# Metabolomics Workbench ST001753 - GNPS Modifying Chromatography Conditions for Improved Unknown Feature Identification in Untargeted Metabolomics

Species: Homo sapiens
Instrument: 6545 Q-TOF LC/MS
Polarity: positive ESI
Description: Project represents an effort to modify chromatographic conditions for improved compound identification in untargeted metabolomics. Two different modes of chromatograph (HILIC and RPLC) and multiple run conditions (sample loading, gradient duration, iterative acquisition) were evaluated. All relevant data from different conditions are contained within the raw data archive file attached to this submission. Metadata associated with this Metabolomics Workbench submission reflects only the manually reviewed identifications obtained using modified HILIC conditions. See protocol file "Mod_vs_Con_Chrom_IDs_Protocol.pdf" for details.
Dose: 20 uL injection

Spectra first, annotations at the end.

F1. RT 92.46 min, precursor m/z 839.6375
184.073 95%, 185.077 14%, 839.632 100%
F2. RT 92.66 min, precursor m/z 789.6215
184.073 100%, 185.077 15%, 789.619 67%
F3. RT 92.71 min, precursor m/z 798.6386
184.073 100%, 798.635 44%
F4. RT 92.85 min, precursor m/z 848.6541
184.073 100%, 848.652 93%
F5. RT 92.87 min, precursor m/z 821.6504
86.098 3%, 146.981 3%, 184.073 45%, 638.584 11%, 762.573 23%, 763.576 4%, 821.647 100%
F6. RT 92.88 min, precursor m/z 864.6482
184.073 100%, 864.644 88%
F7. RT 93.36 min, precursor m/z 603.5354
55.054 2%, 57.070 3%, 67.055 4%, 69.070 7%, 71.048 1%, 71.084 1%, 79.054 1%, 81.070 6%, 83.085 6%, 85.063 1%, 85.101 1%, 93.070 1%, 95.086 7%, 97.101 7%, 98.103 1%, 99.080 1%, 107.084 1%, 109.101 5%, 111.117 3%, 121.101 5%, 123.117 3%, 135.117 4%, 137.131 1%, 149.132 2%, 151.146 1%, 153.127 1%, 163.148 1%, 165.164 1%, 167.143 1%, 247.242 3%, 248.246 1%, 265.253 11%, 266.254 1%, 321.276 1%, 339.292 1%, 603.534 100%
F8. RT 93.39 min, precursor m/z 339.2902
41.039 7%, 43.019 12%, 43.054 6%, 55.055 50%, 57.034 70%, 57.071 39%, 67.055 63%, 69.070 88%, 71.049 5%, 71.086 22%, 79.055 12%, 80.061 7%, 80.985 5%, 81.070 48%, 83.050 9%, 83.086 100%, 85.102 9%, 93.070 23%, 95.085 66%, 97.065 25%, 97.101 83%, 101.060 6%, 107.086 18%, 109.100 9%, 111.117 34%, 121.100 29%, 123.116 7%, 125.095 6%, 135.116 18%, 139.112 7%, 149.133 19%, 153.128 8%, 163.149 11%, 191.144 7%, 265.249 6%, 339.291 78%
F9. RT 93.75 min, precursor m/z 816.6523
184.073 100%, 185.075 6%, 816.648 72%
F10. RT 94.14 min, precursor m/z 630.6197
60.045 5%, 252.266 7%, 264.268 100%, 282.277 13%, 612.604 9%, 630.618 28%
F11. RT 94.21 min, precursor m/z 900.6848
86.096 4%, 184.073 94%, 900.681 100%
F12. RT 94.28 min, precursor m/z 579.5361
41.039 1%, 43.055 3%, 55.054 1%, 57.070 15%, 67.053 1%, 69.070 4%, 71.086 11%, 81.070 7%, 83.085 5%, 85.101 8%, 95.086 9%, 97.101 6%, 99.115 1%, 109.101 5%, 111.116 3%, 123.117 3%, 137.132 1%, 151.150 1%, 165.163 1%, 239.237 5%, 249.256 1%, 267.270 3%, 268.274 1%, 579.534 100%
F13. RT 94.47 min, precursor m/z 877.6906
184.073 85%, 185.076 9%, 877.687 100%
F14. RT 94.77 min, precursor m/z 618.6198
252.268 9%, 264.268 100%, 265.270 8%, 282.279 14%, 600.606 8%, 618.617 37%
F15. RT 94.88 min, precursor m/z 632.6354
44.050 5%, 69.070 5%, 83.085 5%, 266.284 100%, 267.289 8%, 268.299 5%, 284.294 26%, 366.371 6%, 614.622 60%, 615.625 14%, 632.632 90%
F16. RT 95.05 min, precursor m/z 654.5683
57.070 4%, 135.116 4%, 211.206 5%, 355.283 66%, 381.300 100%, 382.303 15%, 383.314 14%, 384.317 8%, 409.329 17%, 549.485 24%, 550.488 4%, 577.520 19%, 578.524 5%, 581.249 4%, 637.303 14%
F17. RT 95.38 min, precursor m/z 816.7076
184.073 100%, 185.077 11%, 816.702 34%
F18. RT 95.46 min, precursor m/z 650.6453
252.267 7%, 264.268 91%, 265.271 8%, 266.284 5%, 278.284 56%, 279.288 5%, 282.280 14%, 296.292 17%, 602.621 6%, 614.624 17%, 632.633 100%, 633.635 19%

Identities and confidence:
F1 (839.6375): Unassigned.
F2 (789.6215): No confident match or formula.
F3 (798.6386): Likely formula C46H88NO7P ([M+H]+, ion C46H89NO7P+). Confidence 0.99.
Peak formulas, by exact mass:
  184.073 = C5H15NO4P+
  798.635 = C46H89NO7P+ (precursor)
F4 (848.6541): [M+H]+ of PC O-42:6, C50H90NO7P (rule-based lipid annotation).
Peak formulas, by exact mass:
  184.073 = C5H15NO4P+
  848.652 = C50H91NO7P+ (precursor)
F5 (821.6504): Ion formula C46H91N2NaO6P+; adduct and structure open. Class: Sphingolipids.
Peak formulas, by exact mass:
  146.981 = C2H5NaO4P+
  638.584 = C41H77NNaO2+
  821.647 = C46H91N2NaO6P+ (precursor)
F6 (864.6482): Lipid PC 42:5 (C50H90NO8P, [M+H]+); chains and positions are not fixed.
Peak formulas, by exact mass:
  184.073 = C5H15NO4P+
  864.644 = C50H91NO8P+ (precursor)
F7 (603.5354): Likely formula C39H72O5 ([M+H-H2O]+, ion C39H71O4+). Confidence 0.98.
Peak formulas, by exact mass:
  55.054 = C4H7+
  57.070 = C4H9+
  67.055 = C5H7+
  69.070 = C5H9+
  71.048 = C4H7O+
  79.054 = C6H7+
  81.070 = C6H9+
  83.085 = C6H11+
  85.101 = C6H13+
  93.070 = C7H9+
  95.086 = C7H11+
  97.101 = C7H13+
  99.080 = C6H11O+
  109.101 = C8H13+
  111.117 = C8H15+
  121.101 = C9H13+
  123.117 = C9H15+
  135.117 = C10H15+
  137.131 = C10H17+
  149.132 = C11H17+
  153.127 = C10H17O+
  163.148 = C12H19+
  165.164 = C12H21+
  167.143 = C11H19O+
  247.242 = C18H31+
  265.253 = C18H33O+
  603.534 = C39H71O4+ (precursor)
F8 (339.2902): Lipid MG 18:1 (C21H40O4, [M+H-H2O]+), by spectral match. The chain is known only by its carbons and double bonds.
Peak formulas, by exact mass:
  55.055 = C4H7+
  57.034 = C3H5O+
  57.071 = C4H9+
  67.055 = C5H7+
  69.070 = C5H9+
  71.049 = C4H7O+
  71.086 = C5H11+
  79.055 = C6H7+
  81.070 = C6H9+
  83.086 = C6H11+
  85.102 = C6H13+
  93.070 = C7H9+
  95.085 = C7H11+
  97.065 = C6H9O+
  97.101 = C7H13+
  107.086 = C8H11+
  109.100 = C8H13+
  111.117 = C8H15+
  121.100 = C9H13+
  123.116 = C9H15+
  125.095 = C8H13O+
  135.116 = C10H15+
  139.112 = C9H15O+
  153.128 = C10H17O+
  339.291 = C21H39O3+ (precursor)
F9 (816.6523): Likely formula C46H90NO8P ([M+H]+, ion C46H91NO8P+).
Peak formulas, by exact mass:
  184.073 = C5H15NO4P+
  816.648 = C46H91NO8P+ (precursor)
F10 (630.6197): Ion formula C42H80NO2+; adduct and structure open. This ion alone may not settle the call. Confidence 0.98.
Peak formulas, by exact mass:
  60.045 = C2H6NO+
  264.268 = C18H34N+
  630.618 = C42H80NO2+ (precursor)
F11 (900.6848): Ion formula C54H95NO7P+; adduct and structure open.
Peak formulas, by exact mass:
  86.096 = C5H12N+
  184.073 = C5H15NO4P+
  900.681 = C54H95NO7P+ (precursor)
F12 (579.5361): Ion formula C37H71O4+; adduct and structure open. Class: Glycerolipids.
Peak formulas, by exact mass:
  41.039 = C3H5+
  43.055 = C3H7+
  55.054 = C4H7+
  57.070 = C4H9+
  69.070 = C5H9+
  71.086 = C5H11+
  81.070 = C6H9+
  83.085 = C6H11+
  85.101 = C6H13+
  95.086 = C7H11+
  97.101 = C7H13+
  109.101 = C8H13+
  111.116 = C8H15+
  123.117 = C9H15+
  137.132 = C10H17+
  165.163 = C12H21+
  239.237 = C16H31O+
  249.256 = C18H33+
  579.534 = C37H71O4+ (precursor)
F13 (877.6906): Unknown.
F14 (618.6198): Ion formula C41H80NO2+; adduct and structure open. Class: Sphingolipids.
Peak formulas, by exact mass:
  252.268 = C17H34N+
  264.268 = C18H34N+
  282.279 = C18H36NO+
  600.606 = C41H78NO+
  618.617 = C41H80NO2+ (precursor)
F15 (632.6354): Ion formula C42H82NO2+; adduct and structure open.
Peak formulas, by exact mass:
  44.050 = C2H6N+
  69.070 = C5H9+
  83.085 = C6H11+
  266.284 = C18H36N+
  268.299 = C18H38N+
  284.294 = C18H38NO+
  614.622 = C42H80NO+
  632.632 = C42H82NO2+ (precursor)
F16 (654.5683): Likely formula C39H72O6 ([M+NH4]+, ion C39H76NO6+). Class: Glycerolipids. Confidence 0.95.
Peak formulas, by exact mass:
  57.070 = C4H9+
  135.116 = C10H15+
  355.283 = C21H39O4+
  381.300 = C23H41O4+
  383.314 = C23H43O4+
  409.329 = C25H45O4+
  549.485 = C35H65O4+
  577.520 = C37H69O4+
F17 (816.7076): Unassigned.
F18 (650.6453): ceramide; Cer 42:1;O2; C42H83NO3; [M+H]+.
Peak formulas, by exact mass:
  264.268 = C18H34N+
  266.284 = C18H36N+
  278.284 = C19H36N+
  602.621 = C41H80NO+
  614.624 = C42H80NO+
  632.633 = C42H82NO2+
